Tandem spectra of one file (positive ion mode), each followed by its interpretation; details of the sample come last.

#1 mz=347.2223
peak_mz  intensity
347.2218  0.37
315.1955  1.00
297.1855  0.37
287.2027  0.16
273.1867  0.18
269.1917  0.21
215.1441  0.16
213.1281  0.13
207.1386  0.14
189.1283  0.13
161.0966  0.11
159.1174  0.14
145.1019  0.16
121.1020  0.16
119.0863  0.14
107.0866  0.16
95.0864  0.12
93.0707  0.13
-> Ion C21H31O4+, likely [M+H]+ of C21H30O4; structure open. Estimated probability 0.72. RT 6.3 min.
Peaks: 347.2218: precursor; 315.1955: C20H27O3+; 297.1855: C20H25O2+; 287.2027: C19H27O2+; 273.1867: C18H25O2+; 269.1917: C19H25O+; 215.1441: C15H19O+; 213.1281: C15H17O+; 207.1386: C13H19O2+; 189.1283: C13H17O+; 161.0966: C11H13O+; 159.1174: C12H15+; 145.1019: C11H13+; 121.1020: C9H13+; 119.0863: C9H11+; 107.0866: C8H11+; 95.0864: C7H11+; 93.0707: C7H9+

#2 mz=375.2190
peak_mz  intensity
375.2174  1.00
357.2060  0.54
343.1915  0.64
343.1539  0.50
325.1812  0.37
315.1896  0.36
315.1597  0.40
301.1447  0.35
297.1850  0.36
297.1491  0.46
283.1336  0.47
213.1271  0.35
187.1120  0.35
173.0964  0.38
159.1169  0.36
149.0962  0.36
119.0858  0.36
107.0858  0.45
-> Composition C22H31O5+; not identified further. Estimated probability 1.00. RT 5.1 min.
Peaks: 375.2174: precursor; 357.2060: C22H29O4+; 343.1915: C21H27O4+; 325.1812: C21H25O3+; 315.1597: C19H23O4+; 301.1447: C18H21O4+; 297.1850: C20H25O2+; 297.1491: C19H21O3+; 213.1271: C15H17O+; 187.1120: C13H15O+; 173.0964: C12H13O+; 159.1169: C12H15+; 149.0962: C10H13O+; 119.0858: C9H11+; 107.0858: C8H11+

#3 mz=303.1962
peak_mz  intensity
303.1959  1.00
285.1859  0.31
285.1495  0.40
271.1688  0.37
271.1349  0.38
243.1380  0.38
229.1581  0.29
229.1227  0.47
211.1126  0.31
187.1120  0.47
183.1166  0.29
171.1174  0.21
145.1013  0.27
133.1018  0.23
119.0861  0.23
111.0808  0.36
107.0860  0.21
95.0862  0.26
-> Composition C19H27O3+; not identified further. Estimated probability 1.00. RT 5.8 min.
Peaks: 303.1959: precursor; 285.1859: C19H25O2+; 271.1688: C18H23O2+; 243.1380: C16H19O2+; 229.1227: C15H17O2+; 187.1120: C13H15O+; 183.1166: C14H15+; 171.1174: C13H15+; 145.1013: C11H13+; 133.1018: C10H13+; 119.0861: C9H11+; 111.0808: C7H11O+; 107.0860: C8H11+; 95.0862: C7H11+

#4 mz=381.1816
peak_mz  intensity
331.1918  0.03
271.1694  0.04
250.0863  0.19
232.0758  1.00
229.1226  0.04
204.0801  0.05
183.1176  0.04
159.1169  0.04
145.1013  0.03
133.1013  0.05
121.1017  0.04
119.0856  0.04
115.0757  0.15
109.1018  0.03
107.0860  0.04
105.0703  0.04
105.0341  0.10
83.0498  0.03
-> Ion C22H25N2O4+, likely [M+NH4]+ of C22H21NO4; structure open. Class: Benzene and substituted derivatives. Estimated probability 0.96. RT 5.4 min.
Peaks: 250.0863: C16H12NO2+; 232.0758: C16H10NO+; 133.1013: C10H13+; 121.1017: C9H13+; 119.0856: C9H11+; 115.0757: C6H11O2+; 107.0860: C8H11+; 105.0341: C7H5O+
Ranked candidates for C22H21NO4 [M+NH4]+: CCC(COC(=O)C(C#N)=C(c1ccccc1)c1ccccc1)CC(=O)O 0.13; 4-acetyloxybutyl 2-cyano-3,3-diphenylprop-2-enoate, CC(=O)OCCCCOC(=O)C(C#N)=C(c1ccccc1)c1ccccc1 0.06; none of these 0.81

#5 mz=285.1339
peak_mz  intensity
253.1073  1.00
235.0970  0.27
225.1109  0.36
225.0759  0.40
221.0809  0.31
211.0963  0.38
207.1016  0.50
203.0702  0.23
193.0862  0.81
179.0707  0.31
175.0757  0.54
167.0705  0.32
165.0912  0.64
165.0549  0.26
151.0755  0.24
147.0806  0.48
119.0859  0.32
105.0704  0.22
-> Ion C14H21O6+, likely [M+H]+ of C14H20O6; structure open. Estimated probability 0.94. RT 4.3 min.
Peaks: 253.1073: C13H17O5+; 235.0970: C13H15O4+; 225.0759: C11H13O5+; 221.0809: C12H13O4+; 211.0963: C11H15O4+; 207.1016: C12H15O3+; 203.0702: C12H11O3+; 193.0862: C11H13O3+; 179.0707: C10H11O3+; 175.0757: C11H11O2+; 167.0705: C9H11O3+; 165.0912: C10H13O2+; 165.0549: C9H9O3+; 151.0755: C9H11O2+; 147.0806: C10H11O+; 119.0859: C9H11+; 105.0704: C8H9+

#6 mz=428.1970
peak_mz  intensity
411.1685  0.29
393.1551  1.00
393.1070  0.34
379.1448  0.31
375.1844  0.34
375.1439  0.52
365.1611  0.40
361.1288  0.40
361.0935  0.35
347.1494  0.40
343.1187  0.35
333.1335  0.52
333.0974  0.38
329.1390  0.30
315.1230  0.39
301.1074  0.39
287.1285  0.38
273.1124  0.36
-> No annotation. RT 3.8 min.

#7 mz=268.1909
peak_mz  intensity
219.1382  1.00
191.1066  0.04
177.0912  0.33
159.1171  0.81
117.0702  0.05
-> Ion C15H26NO3+, likely [M+NH4]+ of C15H22O3; structure open. Class: Prenol lipids. Estimated probability 0.99. RT 5.5 min.
Peaks: 219.1382: C14H19O2+; 159.1171: C12H15+; 117.0702: C9H9+

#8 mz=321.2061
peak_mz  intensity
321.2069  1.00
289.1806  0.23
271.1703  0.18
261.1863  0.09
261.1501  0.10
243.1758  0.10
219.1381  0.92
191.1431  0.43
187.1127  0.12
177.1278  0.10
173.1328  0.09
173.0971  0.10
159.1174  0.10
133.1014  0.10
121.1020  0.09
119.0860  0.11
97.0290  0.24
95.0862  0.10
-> Composition C19H29O4+; not identified further. Estimated probability 1.00. RT 5.9 min.
Peaks: 321.2069: precursor; 289.1806: C18H25O3+; 271.1703: C18H23O2+; 261.1863: C17H25O2+; 261.1501: C16H21O3+; 243.1758: C17H23O+; 219.1381: C14H19O2+; 191.1431: C13H19O+; 187.1127: C13H15O+; 177.1278: C12H17O+; 173.1328: C13H17+; 173.0971: C12H13O+; 159.1174: C12H15+; 133.1014: C10H13+; 121.1020: C9H13+; 119.0860: C9H11+; 97.0290: C5H5O2+; 95.0862: C7H11+

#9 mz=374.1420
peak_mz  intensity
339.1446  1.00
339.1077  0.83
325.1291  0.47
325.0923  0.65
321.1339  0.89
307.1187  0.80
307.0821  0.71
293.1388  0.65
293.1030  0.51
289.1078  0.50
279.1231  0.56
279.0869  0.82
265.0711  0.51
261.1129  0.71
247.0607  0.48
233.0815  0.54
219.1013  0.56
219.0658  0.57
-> Unknown. RT 3.6 min.

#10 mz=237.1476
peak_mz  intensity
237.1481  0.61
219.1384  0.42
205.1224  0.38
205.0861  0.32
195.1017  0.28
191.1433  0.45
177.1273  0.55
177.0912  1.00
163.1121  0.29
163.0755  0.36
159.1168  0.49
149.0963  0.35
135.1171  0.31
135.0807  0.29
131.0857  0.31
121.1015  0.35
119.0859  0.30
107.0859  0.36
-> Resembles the [M+H-H2O]+ spectrum of Walleminone (C=C1CC(O)C(O)C(C)C(=O)CC2C1CC2(C)C, m/z 235.1693); the precursor differs by +O -CH2. Ion formula C14H21O3+. The scaffold is a hypothesis. RT 4.8 min.
Peaks: 237.1481: precursor; 219.1384: C14H19O2+; 191.1433: C13H19O+; 177.1273: C12H17O+; 177.0912: C11H13O2+; 163.1121: C11H15O+; 163.0755: C10H11O2+; 159.1168: C12H15+; 149.0963: C10H13O+; 135.1171: C10H15+; 135.0807: C9H11O+; 131.0857: C10H11+; 121.1015: C9H13+; 119.0859: C9H11+; 107.0859: C8H11+

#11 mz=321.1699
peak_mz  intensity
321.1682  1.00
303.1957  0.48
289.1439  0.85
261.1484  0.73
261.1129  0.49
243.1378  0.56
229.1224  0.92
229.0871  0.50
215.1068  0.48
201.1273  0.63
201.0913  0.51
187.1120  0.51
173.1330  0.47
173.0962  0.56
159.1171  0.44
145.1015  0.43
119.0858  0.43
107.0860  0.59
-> Not annotated. RT 5.1 min.

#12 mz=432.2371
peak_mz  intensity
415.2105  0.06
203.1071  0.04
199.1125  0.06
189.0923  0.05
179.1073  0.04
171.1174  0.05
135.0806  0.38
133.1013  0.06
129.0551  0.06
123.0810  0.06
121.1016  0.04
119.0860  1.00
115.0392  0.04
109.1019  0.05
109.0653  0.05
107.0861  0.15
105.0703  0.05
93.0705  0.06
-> Composition C24H34NO6+; not identified further. Estimated probability 0.90. RT 5.3 min.
Peaks: 203.1071: C13H15O2+; 199.1125: C14H15O+; 189.0923: C12H13O2+; 179.1073: C11H15O2+; 171.1174: C13H15+; 135.0806: C9H11O+; 133.1013: C10H13+; 129.0551: C6H9O3+; 123.0810: C8H11O+; 121.1016: C9H13+; 119.0860: C9H11+; 109.1019: C8H13+; 109.0653: C7H9O+; 107.0861: C8H11+; 105.0703: C8H9+; 93.0705: C7H9+

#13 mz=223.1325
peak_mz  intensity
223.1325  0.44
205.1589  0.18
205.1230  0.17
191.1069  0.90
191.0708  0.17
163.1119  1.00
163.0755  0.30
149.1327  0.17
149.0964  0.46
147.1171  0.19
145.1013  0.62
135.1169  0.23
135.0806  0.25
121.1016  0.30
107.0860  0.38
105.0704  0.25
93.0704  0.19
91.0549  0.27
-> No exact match. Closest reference: Methyl jasmonate, CCC=CCC1C(=O)CCC1CC(=O)OC ([M+H]+ 225.1485), shifted by -2.0157 (-H2). Likely C13H18O3, observed as [M+H]+. The link is tentative. RT 4.8 min.
Peaks: 223.1325: precursor; 205.1230: C13H17O2+; 191.1069: C12H15O2+; 163.1119: C11H15O+; 163.0755: C10H11O2+; 149.1327: C11H17+; 149.0964: C10H13O+; 147.1171: C11H15+; 145.1013: C11H13+; 121.1016: C9H13+; 107.0860: C8H11+; 105.0704: C8H9+; 93.0704: C7H9+; 91.0549: C7H7+

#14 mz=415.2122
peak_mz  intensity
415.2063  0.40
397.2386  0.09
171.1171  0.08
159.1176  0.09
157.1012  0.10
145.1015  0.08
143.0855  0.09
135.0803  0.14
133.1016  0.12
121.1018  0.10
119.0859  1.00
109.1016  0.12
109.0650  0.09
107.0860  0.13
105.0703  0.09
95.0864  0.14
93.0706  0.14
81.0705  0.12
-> Composition C24H31O6+; not identified further. Estimated probability 0.93. RT 5.4 min.
Peaks: 171.1171: C13H15+; 159.1176: C12H15+; 157.1012: C12H13+; 145.1015: C11H13+; 143.0855: C11H11+; 135.0803: C9H11O+; 133.1016: C10H13+; 121.1018: C9H13+; 119.0859: C9H11+; 109.1016: C8H13+; 109.0650: C7H9O+; 107.0860: C8H11+; 105.0703: C8H9+; 95.0864: C7H11+; 93.0706: C7H9+; 81.0705: C6H9+

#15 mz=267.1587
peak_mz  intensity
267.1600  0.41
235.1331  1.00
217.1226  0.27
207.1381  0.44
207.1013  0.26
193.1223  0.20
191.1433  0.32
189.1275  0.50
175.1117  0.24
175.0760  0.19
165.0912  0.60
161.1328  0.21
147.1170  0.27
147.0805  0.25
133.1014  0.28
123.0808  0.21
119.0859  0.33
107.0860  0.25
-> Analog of Methyl jasmonate (CCC=CCC1C(=O)CCC1CC(=O)OC); mass difference +42.0106, +C2H2O. That gives C15H22O4 ([M+H]+). The formula is firmer than the structure. RT 5.2 min.
Peaks: 267.1600: precursor; 235.1331: C14H19O3+; 217.1226: C14H17O2+; 207.1381: C13H19O2+; 207.1013: C12H15O3+; 193.1223: C12H17O2+; 191.1433: C13H19O+; 189.1275: C13H17O+; 175.1117: C12H15O+; 165.0912: C10H13O2+; 161.1328: C12H17+; 147.1170: C11H15+; 147.0805: C10H11O+; 133.1014: C10H13+; 123.0808: C8H11O+; 119.0859: C9H11+; 107.0860: C8H11+

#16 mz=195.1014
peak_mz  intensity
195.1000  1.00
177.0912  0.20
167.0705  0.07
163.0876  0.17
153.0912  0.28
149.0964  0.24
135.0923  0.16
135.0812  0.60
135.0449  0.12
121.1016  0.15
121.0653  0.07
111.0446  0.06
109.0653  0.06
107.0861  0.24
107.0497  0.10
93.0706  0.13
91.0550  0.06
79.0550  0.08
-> No annotation. RT 3.6 min.

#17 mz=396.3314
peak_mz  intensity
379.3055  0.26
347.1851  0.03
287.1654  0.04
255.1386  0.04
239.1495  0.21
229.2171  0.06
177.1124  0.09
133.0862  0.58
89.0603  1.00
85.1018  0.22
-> Ion C20H46NO6+, likely [M+NH4]+ of C20H42O6; structure open. Class: Organooxygen compounds. Estimated probability 0.95. RT 6.1 min.
Peaks: 379.3055: C20H43O6+; 239.1495: C10H23O6+; 177.1124: C8H17O4+; 133.0862: C6H13O3+; 89.0603: C4H9O2+; 85.1018: C6H13+
Ranked candidates for C20H42O6 [M+NH4]+: 2-[2-[2-[2-(2-decoxyethoxy)ethoxy]ethoxy]ethoxy]ethanol, CCCCCCCCCCOCCOCCOCCOCCOCCO 0.52; CCCCC(C)CCCCOCCOCCOCCOCCOCCO 0.06; CCCCCCC(C)CCOCCOCCOCCOCCOCCO 0.05; CC(C)CCCCCCCOCCOCCOCCOCCOCCO 0.04; CCCCCC(C)CCCOCCOCCOCCOCCOCCO 0.04; none of these 0.29

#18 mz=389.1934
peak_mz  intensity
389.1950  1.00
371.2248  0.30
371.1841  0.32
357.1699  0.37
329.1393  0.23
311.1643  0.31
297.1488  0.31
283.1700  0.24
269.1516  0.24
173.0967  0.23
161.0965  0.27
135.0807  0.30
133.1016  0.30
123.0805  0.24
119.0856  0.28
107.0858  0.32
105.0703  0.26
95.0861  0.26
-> Composition C22H29O6+; not identified further. Estimated probability 1.00. RT 4.8 min.
Peaks: 389.1950: precursor; 357.1699: C21H25O5+; 329.1393: C19H21O5+; 311.1643: C20H23O3+; 297.1488: C19H21O3+; 283.1700: C19H23O2+; 173.0967: C12H13O+; 161.0965: C11H13O+; 135.0807: C9H11O+; 133.1016: C10H13+; 123.0805: C8H11O+; 119.0856: C9H11+; 107.0858: C8H11+; 105.0703: C8H9+; 95.0861: C7H11+
Ranked candidates for C22H28O6 [M+H]+: Quassin, COC1=CC(C)C2CC3OC(=O)CC4C(C)=C(OC)C(=O)C(C2(C)C1=O)C34C 0.28; COC1=CC(C)C2CC3OC(=O)C=C4C(C)C5OCOC5C(C43C)C2(C)C1=O 0.03; none of these 0.69

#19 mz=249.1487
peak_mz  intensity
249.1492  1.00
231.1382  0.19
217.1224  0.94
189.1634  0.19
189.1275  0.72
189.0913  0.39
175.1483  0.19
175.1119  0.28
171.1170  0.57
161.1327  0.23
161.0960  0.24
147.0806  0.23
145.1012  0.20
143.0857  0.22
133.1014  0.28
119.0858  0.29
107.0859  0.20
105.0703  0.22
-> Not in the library, but it fragments like a known compound (CC1C(=O)OC2C1CCC1(C)C(=O)C(=O)C(O)C(C)C21) offset by -31.9898 = -O2. That gives C15H20O3 ([M+H]+). The link is tentative. RT 5.3 min.
Peaks: 249.1492: precursor; 231.1382: C15H19O2+; 217.1224: C14H17O2+; 189.1275: C13H17O+; 189.0913: C12H13O2+; 175.1483: C13H19+; 175.1119: C12H15O+; 171.1170: C13H15+; 161.1327: C12H17+; 161.0960: C11H13O+; 147.0806: C10H11O+; 145.1012: C11H13+; 143.0857: C11H11+; 133.1014: C10H13+; 119.0858: C9H11+; 107.0859: C8H11+; 105.0703: C8H9+

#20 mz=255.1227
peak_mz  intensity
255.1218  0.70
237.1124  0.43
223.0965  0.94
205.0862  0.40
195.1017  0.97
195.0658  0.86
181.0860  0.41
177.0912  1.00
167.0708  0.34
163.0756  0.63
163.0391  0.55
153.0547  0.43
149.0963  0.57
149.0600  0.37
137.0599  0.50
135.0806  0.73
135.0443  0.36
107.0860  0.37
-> Not annotated. RT 3.8 min.

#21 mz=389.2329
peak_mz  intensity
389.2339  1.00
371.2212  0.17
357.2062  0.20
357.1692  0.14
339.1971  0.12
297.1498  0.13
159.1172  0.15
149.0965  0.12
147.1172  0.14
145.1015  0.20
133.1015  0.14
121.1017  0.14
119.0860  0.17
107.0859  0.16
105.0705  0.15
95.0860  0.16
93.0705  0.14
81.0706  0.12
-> Ion formula probably C23H33O5+. Estimated probability 0.84. RT 5.8 min.
Peaks: 389.2339: precursor; 371.2212: C23H31O4+; 357.2062: C22H29O4+; 339.1971: C22H27O3+; 159.1172: C12H15+; 149.0965: C10H13O+; 147.1172: C11H15+; 145.1015: C11H13+; 133.1015: C10H13+; 121.1017: C9H13+; 119.0860: C9H11+; 107.0859: C8H11+; 105.0705: C8H9+; 95.0860: C7H11+; 93.0705: C7H9+; 81.0706: C6H9+

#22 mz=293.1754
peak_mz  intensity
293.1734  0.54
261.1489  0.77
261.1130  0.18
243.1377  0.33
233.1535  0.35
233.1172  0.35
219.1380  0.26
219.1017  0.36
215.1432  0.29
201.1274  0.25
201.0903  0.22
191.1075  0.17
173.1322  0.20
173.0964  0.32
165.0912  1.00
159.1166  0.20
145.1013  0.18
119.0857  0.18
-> No annotation. RT 5.4 min.

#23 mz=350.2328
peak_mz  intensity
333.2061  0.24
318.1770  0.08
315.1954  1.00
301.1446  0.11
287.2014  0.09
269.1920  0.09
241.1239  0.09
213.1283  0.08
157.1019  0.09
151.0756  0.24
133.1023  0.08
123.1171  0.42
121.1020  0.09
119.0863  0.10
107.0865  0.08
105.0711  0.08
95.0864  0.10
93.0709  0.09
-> Ion formula probably C20H32NO4+. Another ion of the same compound would help confirm this. Estimated probability 0.81. RT 5.4 min.
Peaks: 333.2061: C20H29O4+; 315.1954: C20H27O3+; 287.2014: C19H27O2+; 269.1920: C19H25O+; 157.1019: C12H13+; 151.0756: C9H11O2+; 133.1023: C10H13+; 123.1171: C9H15+; 121.1020: C9H13+; 119.0863: C9H11+; 107.0865: C8H11+; 105.0711: C8H9+; 95.0864: C7H11+; 93.0709: C7H9+

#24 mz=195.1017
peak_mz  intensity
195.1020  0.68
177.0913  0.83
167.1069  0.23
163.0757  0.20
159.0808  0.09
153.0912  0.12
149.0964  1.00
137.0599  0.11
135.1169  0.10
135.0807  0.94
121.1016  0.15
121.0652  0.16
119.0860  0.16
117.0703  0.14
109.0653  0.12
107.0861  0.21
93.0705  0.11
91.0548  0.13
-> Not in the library, but it fragments like Terrecyclic Acid (C=C1C(=O)CC2C3CCC(C(=O)O)C12CC3(C)C) offset by -54.0470 = -C4H6. So [M+H]+ of C11H14O3. The formula is firmer than the structure. RT 4.9 min.
Peaks: 195.1020: precursor; 177.0913: C11H13O2+; 167.1069: C10H15O2+; 159.0808: C11H11O+; 153.0912: C9H13O2+; 149.0964: C10H13O+; 135.0807: C9H11O+; 121.1016: C9H13+; 121.0652: C8H9O+; 119.0860: C9H11+; 117.0703: C9H9+; 109.0653: C7H9O+; 107.0861: C8H11+; 93.0705: C7H9+; 91.0548: C7H7+

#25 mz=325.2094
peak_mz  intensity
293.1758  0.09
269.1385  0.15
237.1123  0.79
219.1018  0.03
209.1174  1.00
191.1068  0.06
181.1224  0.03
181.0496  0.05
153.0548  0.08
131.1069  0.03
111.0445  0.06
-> Unassigned. RT 5.9 min.

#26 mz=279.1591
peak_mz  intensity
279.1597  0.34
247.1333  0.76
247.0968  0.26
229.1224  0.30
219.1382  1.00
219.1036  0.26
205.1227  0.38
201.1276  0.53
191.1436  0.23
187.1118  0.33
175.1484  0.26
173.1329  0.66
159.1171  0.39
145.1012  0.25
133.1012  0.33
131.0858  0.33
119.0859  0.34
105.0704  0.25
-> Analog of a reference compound (CC(C(=O)O)=C1CCC2(C)CCC(=O)C(C)C2C1=O); mass difference +14.0157, +CH2. Ion C16H23O4+, neutral C16H22O4. The formula is firmer than the structure. RT 5.3 min.
Peaks: 279.1597: precursor; 247.1333: C15H19O3+; 229.1224: C15H17O2+; 219.1382: C14H19O2+; 205.1227: C13H17O2+; 201.1276: C14H17O+; 191.1436: C13H19O+; 187.1118: C13H15O+; 173.1329: C13H17+; 159.1171: C12H15+; 145.1012: C11H13+; 133.1012: C10H13+; 131.0858: C10H11+; 119.0859: C9H11+; 105.0704: C8H9+

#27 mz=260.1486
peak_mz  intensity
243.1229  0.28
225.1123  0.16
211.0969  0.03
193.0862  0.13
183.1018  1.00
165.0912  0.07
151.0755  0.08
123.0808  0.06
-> Composition C12H22NO5+; not identified further. Estimated probability 1.00. RT 3.9 min.
Peaks: 243.1229: C12H19O5+; 225.1123: C12H17O4+; 193.0862: C11H13O3+; 183.1018: C10H15O3+; 165.0912: C10H13O2+; 151.0755: C9H11O2+; 123.0808: C8H11O+

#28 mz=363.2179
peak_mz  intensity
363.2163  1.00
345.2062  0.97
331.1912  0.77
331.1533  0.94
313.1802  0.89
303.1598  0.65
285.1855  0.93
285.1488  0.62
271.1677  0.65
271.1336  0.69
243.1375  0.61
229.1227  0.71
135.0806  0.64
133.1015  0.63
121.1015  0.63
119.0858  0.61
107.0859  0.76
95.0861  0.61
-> Composition C21H31O5+; not identified further. Estimated probability 1.00. RT 5.1 min.
Peaks: 363.2163: precursor; 345.2062: C21H29O4+; 331.1912: C20H27O4+; 313.1802: C20H25O3+; 303.1598: C18H23O4+; 285.1855: C19H25O2+; 285.1488: C18H21O3+; 243.1375: C16H19O2+; 229.1227: C15H17O2+; 135.0806: C9H11O+; 133.1015: C10H13+; 121.1015: C9H13+; 119.0858: C9H11+; 107.0859: C8H11+; 95.0861: C7H11+

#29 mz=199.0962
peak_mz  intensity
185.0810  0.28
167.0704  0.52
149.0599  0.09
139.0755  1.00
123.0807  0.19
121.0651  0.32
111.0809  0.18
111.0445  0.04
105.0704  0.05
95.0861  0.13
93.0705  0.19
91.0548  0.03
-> Ion C10H15O4+, likely [M+H]+ of C10H14O4; structure open. Estimated probability 0.95. RT 3.7 min.
Peaks: 185.0810: C9H13O4+; 167.0704: C9H11O3+; 149.0599: C9H9O2+; 139.0755: C8H11O2+; 123.0807: C8H11O+; 121.0651: C8H9O+; 111.0809: C7H11O+; 105.0704: C8H9+; 95.0861: C7H11+; 93.0705: C7H9+

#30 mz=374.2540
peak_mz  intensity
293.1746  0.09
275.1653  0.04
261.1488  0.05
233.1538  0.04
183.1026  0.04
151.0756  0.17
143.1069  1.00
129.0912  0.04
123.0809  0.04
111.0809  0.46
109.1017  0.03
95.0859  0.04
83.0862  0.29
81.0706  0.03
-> Ion C19H36NO6+, likely [M+NH4]+ of C19H32O6; structure open. Estimated probability 0.95. RT 5.9 min.
Peaks: 293.1746: C17H25O4+; 261.1488: C16H21O3+; 183.1026: C10H15O3+; 151.0756: C9H11O2+; 143.1069: C8H15O2+; 123.0809: C8H11O+; 111.0809: C7H11O+; 83.0862: C6H11+

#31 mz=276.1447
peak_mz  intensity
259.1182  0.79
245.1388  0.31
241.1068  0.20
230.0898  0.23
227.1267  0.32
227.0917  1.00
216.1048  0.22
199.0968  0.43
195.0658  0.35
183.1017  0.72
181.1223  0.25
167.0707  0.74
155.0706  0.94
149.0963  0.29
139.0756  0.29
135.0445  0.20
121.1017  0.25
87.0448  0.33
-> Ion C12H22NO6+, likely [M+NH4]+ of C12H18O6; structure open. Estimated probability 0.98. RT 4.3 min.
Peaks: 259.1182: C12H19O6+; 241.1068: C12H17O5+; 227.0917: C11H15O5+; 199.0968: C10H15O4+; 195.0658: C10H11O4+; 183.1017: C10H15O3+; 181.1223: C11H17O2+; 167.0707: C9H11O3+; 155.0706: C8H11O3+; 149.0963: C10H13O+; 139.0756: C8H11O2+; 135.0445: C8H7O2+; 121.1017: C9H13+; 87.0448: C4H7O2+

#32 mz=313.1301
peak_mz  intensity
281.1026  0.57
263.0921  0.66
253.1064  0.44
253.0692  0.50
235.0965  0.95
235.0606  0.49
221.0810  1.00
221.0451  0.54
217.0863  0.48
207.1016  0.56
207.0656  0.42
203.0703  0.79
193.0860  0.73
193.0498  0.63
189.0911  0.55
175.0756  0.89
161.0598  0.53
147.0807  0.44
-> Ion C15H21O7+, likely [M+H]+ of C15H20O7; structure open. Estimated probability 0.93. RT 3.7 min.
Peaks: 281.1026: C14H17O6+; 263.0921: C14H15O5+; 235.0965: C13H15O4+; 235.0606: C12H11O5+; 221.0810: C12H13O4+; 217.0863: C13H13O3+; 207.1016: C12H15O3+; 207.0656: C11H11O4+; 203.0703: C12H11O3+; 193.0860: C11H13O3+; 193.0498: C10H9O4+; 189.0911: C12H13O2+; 175.0756: C11H11O2+; 161.0598: C10H9O2+; 147.0807: C10H11O+

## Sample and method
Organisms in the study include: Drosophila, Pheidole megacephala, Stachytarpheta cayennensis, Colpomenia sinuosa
MS platform: Q Exactive
Material: seawater dissolved organic matter
Extract: methanol (100%)
Latitude and longitude as deposited: 21.64 N, 158.06 W
Method: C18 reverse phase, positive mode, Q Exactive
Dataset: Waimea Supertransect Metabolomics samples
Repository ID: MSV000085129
